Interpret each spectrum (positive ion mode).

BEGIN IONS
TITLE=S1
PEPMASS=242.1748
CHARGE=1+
242.175 100 C13H24NO3+ (precursor)
224.164 40 C13H22NO2+
70.065 18 C4H8N+
109.101 16 C8H13+
98.060 14 C5H8NO+
88.076 13 C4H10NO+
114.055 7 C5H8NO2+
67.055 6 C5H7+
137.096 4 C9H13O+
225.167 4
69.070 3 C5H9+
108.080 3 C7H10N+
206.154 3 C13H20NO+
154.122 3 C9H16NO+
126.091 2 C7H12NO+
81.070 2 C6H9+
119.085 2 C9H11+
82.065 2 C5H8N+
214.180 2 C12H24NO2+
95.085 2 C7H11+
100.076 2 C5H10NO+
93.070 2 C7H9+
56.050 2 C3H6N+
END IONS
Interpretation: Ion formula C13H24NO3+; adduct and structure open. Confidence 1.00. Eluted at 4.0 min.

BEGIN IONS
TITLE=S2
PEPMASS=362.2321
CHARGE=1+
231.138 100 C15H19O2+
86.096 18 C5H12N+
213.127 14 C15H17O+
185.132 11 C14H17+
185.096 10 C13H13O+
131.085 10 C10H11+
203.143 9 C14H19O+
232.141 7
143.085 5 C11H11+
316.226 5 C20H30NO2+
362.233 5 C21H32NO4+ (precursor)
119.086 5 C9H11+
159.080 5 C11H11O+
157.101 4 C12H13+
END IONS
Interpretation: C21H32NO4+; most likely C21H31NO4 as [M+H]+. No structure assigned. Confidence 0.78. Eluted at 4.0 min.

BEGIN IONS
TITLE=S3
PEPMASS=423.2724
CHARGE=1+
369.242 100 C24H33O3+
387.254 65 C24H35O4+
279.210 57 C21H27+
213.163 48 C16H21+
81.070 31 C6H9+
107.085 27 C8H11+
109.101 27 C8H13+
95.085 27 C7H11+
145.101 26 C11H13+
119.085 24 C9H11+
111.055 23
133.101 22 C10H13+
169.086 22 C9H13O3+
351.232 21 C24H31O2+
159.117 21 C12H15+
171.117 20 C13H15+
83.049 20 C5H7O+
157.101 20 C12H13+
263.081 19
231.174 18 C16H23O+
121.101 18 C9H13+
135.117 18 C10H15+
161.133 18 C12H17+
105.070 17 C8H9+
405.270 17
323.237 17 C23H31O+
309.087 17
147.117 16 C11H15+
93.070 15 C7H9+
99.044 14 C5H7O2+
131.085 14 C10H11+
185.133 13 C14H17+
197.132 8 C15H17+
173.133 8 C13H17+
241.195 8 C18H25+
84.081 8
END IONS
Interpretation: Ion formula probably C24H39O6+. Another ion of the same compound would help confirm this. Confidence 0.81. Eluted at 4.0 min.

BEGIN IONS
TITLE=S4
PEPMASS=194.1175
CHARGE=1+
194.117 100 C11H16NO2+ (precursor)
135.044 62 C8H7O2+
58.066 19 C3H8N+
71.952 6
107.049 5 C7H7O+
133.101 4 C10H13+
105.069 3 C8H9+
93.070 3 C7H9+
81.070 3 C6H9+
135.117 3 C10H15+
130.989 3
67.055 3 C5H7+
END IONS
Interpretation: Ion formula C11H16NO2+; adduct and structure open. Confidence 1.00. Eluted at 4.0 min.
Structure candidates for C11H16NO2 [M]+, most likely first: (4-carboxyphenyl)methyl-trimethylazanium, C[N+](C)(C)Cc1ccc(C(=O)O)cc1 (0.30); none of these (0.70)

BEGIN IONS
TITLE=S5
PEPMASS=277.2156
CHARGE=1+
277.216 100 C18H29O2+ (precursor)
93.070 51 C7H9+
121.101 38 C9H13+
81.070 36 C6H9+
107.085 36 C8H11+
135.117 35 C10H15+
95.086 30 C7H11+
67.055 26 C5H7+
79.054 25 C6H7+
109.101 19 C8H13+
147.117 19 C11H15+
149.132 19 C11H17+
105.070 18 C8H9+
133.101 17 C10H13+
91.054 15 C7H7+
69.070 15 C5H9+
161.132 14 C12H17+
119.086 14 C9H11+
55.055 13 C4H7+
83.086 11 C6H11+
259.206 11 C18H27O+
163.112 10 C11H15O+
145.101 9 C11H13+
111.080 9 C7H11O+
71.086 8 C5H11+
163.148 8 C12H19+
171.117 8
259.133 8
161.096 8 C11H13O+
131.085 7 C10H11+
99.080 7 C6H11O+
151.111 7 C10H15O+
97.065 7 C6H9O+
165.127 7 C11H17O+
241.195 6 C18H25+
123.080 6 C8H11O+
END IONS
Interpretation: Ion formula C18H29O2+; adduct and structure open. Confidence 1.00. Eluted at 4.0 min.

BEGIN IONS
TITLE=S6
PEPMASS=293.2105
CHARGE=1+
293.210 100 C18H29O3+ (precursor)
151.112 88 C10H15O+
95.049 37 C6H7O+
275.200 37 C18H27O2+
95.085 33 C7H11+
81.070 33 C6H9+
137.060 26 C8H9O2+
93.070 23 C7H9+
107.086 23 C8H11+
109.101 20 C8H13+
67.055 20 C5H7+
121.101 19 C9H13+
79.054 18 C6H7+
105.070 17 C8H9+
133.101 17 C10H13+
69.070 17 C5H9+
131.085 17 C10H11+
163.112 17 C11H15O+
55.055 16 C4H7+
147.116 15 C11H15+
177.128 15 C12H17O+
119.086 15 C9H11+
149.096 15 C10H13O+
71.086 15 C5H11+
137.096 14 C9H13O+
145.101 14 C11H13+
91.054 14 C7H7+
165.128 13 C11H17O+
83.086 13 C6H11+
135.117 13 C10H15+
115.086 12
223.132 11 C13H19O3+
81.033 11 C5H5O+
159.117 10 C12H15+
109.064 10 C7H9O+
99.080 9 C6H11O+
END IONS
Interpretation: Ion formula C18H29O3+; adduct and structure open. Confidence 1.00. Eluted at 4.0 min.

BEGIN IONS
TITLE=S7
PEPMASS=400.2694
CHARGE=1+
400.271 100 C21H38NO6+ (precursor)
85.028 24 C4H5O2+
95.085 18 C7H11+
60.081 16 C3H10N+
81.070 15 C6H9+
161.132 13 C12H17+
135.117 12 C10H15+
69.070 12 C5H9+
119.086 11 C9H11+
93.070 10 C7H9+
67.055 9 C5H7+
109.101 8 C8H13+
72.081 7 C4H10N+
153.128 7 C10H17O+
79.054 7 C6H7+
133.101 7 C10H13+
179.143 7 C12H19O+
91.054 6 C7H7+
107.085 6 C8H11+
105.070 5 C8H9+
99.080 5 C6H11O+
83.086 5 C6H11+
144.102 5 C7H14NO2+
191.070 4 C11H11O3+
197.153 4 C12H21O2+
121.101 4 C9H13+
97.065 4 C6H9O+
167.070 4 C9H11O3+
55.055 4 C4H7+
71.086 3 C5H11+
109.065 3 C7H9O+
147.117 2 C11H15+
323.184 2 C18H27O5+
57.070 2 C4H9+
115.086 2
71.049 2 C4H7O+
END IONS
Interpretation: Lipid: CAR 14:2;O2 (C21H37NO6, [M+H]+). Eluted at 4.0 min.

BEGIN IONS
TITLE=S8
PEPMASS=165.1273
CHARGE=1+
165.127 100 C11H17O+ (precursor)
147.117 66 C11H15+
121.101 35 C9H13+
81.070 32 C6H9+
119.086 29 C9H11+
105.070 28 C8H9+
93.070 17 C7H9+
91.054 16 C7H7+
107.085 15 C8H11+
67.055 14 C5H7+
79.054 13 C6H7+
95.086 11 C7H11+
109.065 10 C7H9O+
120.081 10
97.065 9 C6H9O+
95.049 8 C6H7O+
142.967 7
123.117 6 C9H15+
83.049 5 C5H7O+
123.080 5 C8H11O+
57.034 4 C3H5O+
69.070 4 C5H9+
123.044 3
109.101 3 C8H13+
69.034 3 C4H5O+
END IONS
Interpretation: The ion is best explained as C11H17O+. Eluted at 4.1 min.

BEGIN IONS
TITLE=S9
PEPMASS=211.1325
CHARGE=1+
81.034 100 C5H5O+
193.122 51 C12H17O2+
147.117 50 C11H15+
95.049 49 C6H7O+
83.049 47 C5H7O+
83.086 46 C6H11+
81.070 44 C6H9+
157.101 38 C12H13+
105.070 36 C8H9+
119.086 35 C9H11+
91.054 34 C7H7+
79.054 31 C6H7+
175.112 26 C12H15O+
121.101 25 C9H13+
211.130 25 C12H19O3+ (precursor)
93.070 24 C7H9+
133.101 22 C10H13+
67.055 20 C5H7+
55.055 20 C4H7+
151.112 20 C10H15O+
167.070 17 C9H11O3+
95.086 16 C7H11+
131.085 15 C10H11+
129.070 14 C10H9+
107.085 12 C8H11+
97.101 12 C7H13+
165.128 11 C11H17O+
149.096 11 C10H13O+
111.080 10 C7H11O+
169.101 7
125.096 7 C8H13O+
128.951 6
107.049 6 C7H7O+
69.070 6 C5H9+
123.080 6 C8H11O+
150.063 5
END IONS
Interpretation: Ion formula C12H19O3+; adduct and structure open. Confidence 1.00. Eluted at 4.1 min.

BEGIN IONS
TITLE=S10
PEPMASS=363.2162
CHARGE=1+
363.217 100 C21H31O5+ (precursor)
121.065 86 C8H9O+
309.185 53 C21H25O2+
345.207 51 C21H29O4+
281.189 42 C20H25O+
123.080 41 C8H11O+
97.065 35 C6H9O+
299.200 26 C20H27O2+
327.194 26 C21H27O3+
159.117 25 C12H15+
107.085 24 C8H11+
135.080 23 C9H11O+
93.070 22 C7H9+
151.075 22 C9H11O2+
109.065 21 C7H9O+
145.101 21 C11H13+
105.070 21 C8H9+
119.085 20 C9H11+
157.101 20 C12H13+
147.080 19 C10H11O+
175.112 19 C12H15O+
95.085 19 C7H11+
133.101 18 C10H13+
231.138 16 C15H19O2+
81.070 16 C6H9+
72.081 15
267.173 14
131.085 14 C10H11+
121.101 13 C9H13+
161.096 13 C11H13O+
67.055 12 C5H7+
191.107 12 C12H15O2+
143.085 12 C11H11+
187.111 11 C13H15O+
171.116 7 C13H15+
147.117 7 C11H15+
END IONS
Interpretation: C21H31O5+; most likely C21H30O5 as [M+H]+. No structure assigned. Class: Steroids and steroid derivatives. Confidence 0.99. Eluted at 4.1 min.
Structure candidates for C21H30O5 [M+H]+, most likely first: Hydrocortisone, CC12CCC(=O)C=C1CCC1C2C(O)CC2(C)C1CCC2(O)C(=O)CO (0.13); 6-Hydroxycorticosterone, CC12CCC(=O)C=C1C(O)CC1C2C(O)CC2(C)C(C(=O)CO)CCC12 (0.07); CC12CCC(=O)C=C1CCC1C2C(O)CC2(C=O)C(C(O)CO)CCC12 (0.06); CC12CCC(=O)C=C1CCC1C2C(O)CC2(C)C(C(=O)C(O)O)CCC12 (0.05); none of these (0.69)

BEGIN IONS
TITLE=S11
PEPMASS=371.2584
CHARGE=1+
371.258 100 C24H35O3+ (precursor)
353.248 75 C24H33O2+
335.236 25 C24H31O+
95.085 22 C7H11+
211.148 19 C16H19+
119.086 19 C9H11+
229.158 18 C16H21O+
107.086 17 C8H11+
145.101 17 C11H13+
159.117 17 C12H15+
133.101 16 C10H13+
105.070 16 C8H9+
81.070 16 C6H9+
157.101 15 C12H13+
225.164 15 C17H21+
197.132 15 C15H17+
121.101 15 C9H13+
243.174 14 C17H23O+
270.197 14 C19H26O+•
123.080 13 C8H11O+
147.117 13 C11H15+
93.070 12 C7H9+
171.116 12 C13H15+
109.101 12 C8H13+
199.148 11 C15H19+
261.185 11 C17H25O2+
131.086 10 C10H11+
354.251 10
173.132 9 C13H17+
183.117 9 C14H15+
101.060 9 C5H9O2+
253.195 9 C19H25+
185.132 9 C14H17+
175.112 9 C12H15O+
169.101 9 C13H13+
135.117 8 C10H15+
END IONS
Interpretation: Ion formula C24H35O3+; adduct and structure open. Class: Steroids and steroid derivatives. Confidence 1.00. Eluted at 4.1 min.

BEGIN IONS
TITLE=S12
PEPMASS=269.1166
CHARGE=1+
175.075 100 C11H11O2+
269.117 56 C17H17O3+ (precursor)
251.106 41 C17H15O2+
121.065 9 C8H9O+
107.049 6 C7H7O+
81.070 5 C6H9+
251.179 5
176.078 5
147.080 4 C10H11O+
133.065 4 C9H9O+
END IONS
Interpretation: Ion formula C17H17O3+; adduct and structure open. Confidence 1.00. Eluted at 4.1 min.

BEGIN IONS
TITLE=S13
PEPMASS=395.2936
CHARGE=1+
395.294 100 C27H39O2+ (precursor)
211.148 71 C16H19+
129.070 27 C10H9+
253.195 24 C19H25+
209.133 20 C16H17+
252.187 19 C19H24+•
95.085 18 C7H11+
197.132 17 C15H17+
157.101 17 C12H13+
155.085 16 C12H11+
313.216 16 C21H29O2+
81.070 15 C6H9+
159.117 15 C12H15+
169.101 15 C13H13+
377.282 15
145.101 14 C11H13+
143.085 14 C11H11+
109.101 12 C8H13+
107.085 12 C8H11+
185.132 11 C14H17+
377.230 11
171.117 10 C13H15+
121.101 10 C9H13+
119.085 10 C9H11+
161.133 10 C12H17+
93.070 10 C7H9+
251.179 10 C19H23+
239.179 9 C18H23+
105.070 9 C8H9+
183.117 9 C14H15+
97.101 9 C7H13+
83.085 9 C6H11+
199.148 9 C15H19+
295.205 8 C21H27O+
237.164 8 C18H21+
225.163 8 C17H21+
END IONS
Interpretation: Ion formula C27H39O2+; adduct and structure open. Confidence 0.99. Eluted at 4.1 min.

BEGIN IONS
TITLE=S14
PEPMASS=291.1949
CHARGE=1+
291.195 100 C18H27O3+ (precursor)
273.185 34 C18H25O2+
93.070 16 C7H9+
81.070 15 C6H9+
131.085 14 C10H11+
119.086 13 C9H11+
67.055 13 C5H7+
95.086 12 C7H11+
133.101 12 C10H13+
149.096 12 C10H13O+
107.085 11 C8H11+
135.080 11 C9H11O+
165.091 10
79.054 10 C6H7+
121.101 10 C9H13+
145.101 9 C11H13+
147.080 9 C10H11O+
109.065 9 C7H9O+
105.070 8 C8H9+
109.101 8 C8H13+
161.096 8 C11H13O+
171.116 8 C13H15+
91.054 7 C7H7+
117.070 7 C9H9+
177.055 7
69.070 7 C5H9+
147.117 7 C11H15+
245.191 7 C17H25O+
123.080 6 C8H11O+
157.101 6 C12H13+
175.112 6
55.055 6 C4H7+
95.049 6 C6H7O+
166.086 5
255.174 5 C18H23O+
83.085 5 C6H11+
END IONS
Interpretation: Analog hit: FA 18:2;O3 | [M+H-2H2O]+ | delta -2.0157 | -H2. That gives C18H27O3+. The formula is firmer than the structure. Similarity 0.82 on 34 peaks. Eluted at 4.1 min.

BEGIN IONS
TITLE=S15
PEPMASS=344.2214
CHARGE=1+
213.127 100 C15H17O+
185.132 67 C14H17+
107.085 30 C8H11+
143.085 28 C11H11+
157.101 20 C12H13+
107.049 19 C7H7O+
159.117 16 C12H15+
327.231 16
105.070 15 C8H9+
145.101 14 C11H13+
93.070 13 C7H9+
81.070 13 C6H9+
86.097 13 C5H12N+
119.085 11 C9H11+
147.117 11 C11H15+
109.101 10 C8H13+
253.195 10 C19H25+
121.101 10 C9H13+
79.054 10 C6H7+
344.223 10 C21H30NO3+ (precursor)
131.085 10 C10H11+
129.070 10 C10H9+
105.033 8 C7H5O+
95.086 8 C7H11+
133.101 8 C10H13+
298.221 8
91.054 8 C7H7+
67.054 7 C5H7+
186.136 7
135.117 7 C10H15+
214.131 7
173.132 7 C13H17+
162.055 7 C9H8NO2+
171.117 7 C13H15+
269.191 6 C19H25O+
271.205 6 C19H27O+
END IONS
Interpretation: Ion formula C21H30NO3+; adduct and structure open. Confidence 0.98. Eluted at 4.1 min.

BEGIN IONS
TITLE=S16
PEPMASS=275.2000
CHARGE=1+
275.200 100 C18H27O2+ (precursor)
133.101 33 C10H13+
147.117 27 C11H15+
105.070 27 C8H9+
119.086 24 C9H11+
81.070 17 C6H9+
145.101 14 C11H13+
95.085 14 C7H11+
91.054 14 C7H7+
107.085 12 C8H11+
93.070 12 C7H9+
257.190 12 C18H25O+
159.117 11 C12H15+
131.086 11 C10H11+
67.055 9 C5H7+
161.133 9 C12H17+
79.054 9 C6H7+
121.101 8 C9H13+
173.133 8 C13H17+
69.070 8 C5H9+
109.101 7 C8H13+
149.096 6 C10H13O+
135.117 6 C10H15+
55.055 6 C4H7+
117.070 5 C9H9+
83.085 5 C6H11+
109.065 4 C7H9O+
239.179 4 C18H23+
135.080 4 C9H11O+
163.112 4 C11H15O+
97.065 3 C6H9O+
197.132 3 C15H17+
157.101 3 C12H13+
175.111 3 C12H15O+
171.117 3 C13H15+
97.101 3 C7H13+
END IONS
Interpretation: Ion formula C18H27O2+; adduct and structure open. Class: Fatty Acyls. Confidence 1.00. Eluted at 4.2 min.

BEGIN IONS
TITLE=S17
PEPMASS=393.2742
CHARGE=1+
70.065 100 C4H8N+
87.092 40 C4H11N2+
375.264 38 C22H35N2O3+
357.253 33 C22H33N2O2+
393.275 16 C22H37N2O4+ (precursor)
328.227 13 C21H30NO2+
88.076 13 C4H10NO+
121.101 12 C9H13+
93.070 10 C7H9+
79.054 9 C6H7+
243.173 9
72.081 8 C4H10N+
81.070 8 C6H9+
67.055 8 C5H7+
271.169 8
107.085 8 C8H11+
95.085 8 C7H11+
225.164 8
109.101 7 C8H13+
147.080 6 C10H11O+
253.157 6
151.075 5 C9H11O2+
119.086 5 C9H11+
201.091 5 C13H13O2+
358.233 5
147.116 4 C11H15+
159.117 4 C12H15+
149.133 4 C11H17+
173.096 4 C12H13O+
169.101 4 C13H13+
END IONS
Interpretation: C22H37N2O4+; most likely C22H36N2O4 as [M+H]+. No structure assigned. Confidence 0.84. Eluted at 4.2 min.

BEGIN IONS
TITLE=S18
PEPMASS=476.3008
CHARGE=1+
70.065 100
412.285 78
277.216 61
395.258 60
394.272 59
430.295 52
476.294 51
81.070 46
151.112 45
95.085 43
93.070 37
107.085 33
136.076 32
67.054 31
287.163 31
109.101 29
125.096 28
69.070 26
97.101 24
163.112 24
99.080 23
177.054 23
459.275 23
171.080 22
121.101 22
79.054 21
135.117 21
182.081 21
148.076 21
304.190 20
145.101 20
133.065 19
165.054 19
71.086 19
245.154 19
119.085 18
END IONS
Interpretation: Unassigned. Eluted at 4.2 min.

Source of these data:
Sample origin: Homo sapiens
Mass spectrometer: Q Exactive
Preparation in this study: Fecal samples resuspended in 5 or 50 percent ACN or MeOH; Q Exactive LC-MS/MS.
Material: feces
Extract: 5% acetonitrile
Dataset: Fecal characterization test dataset
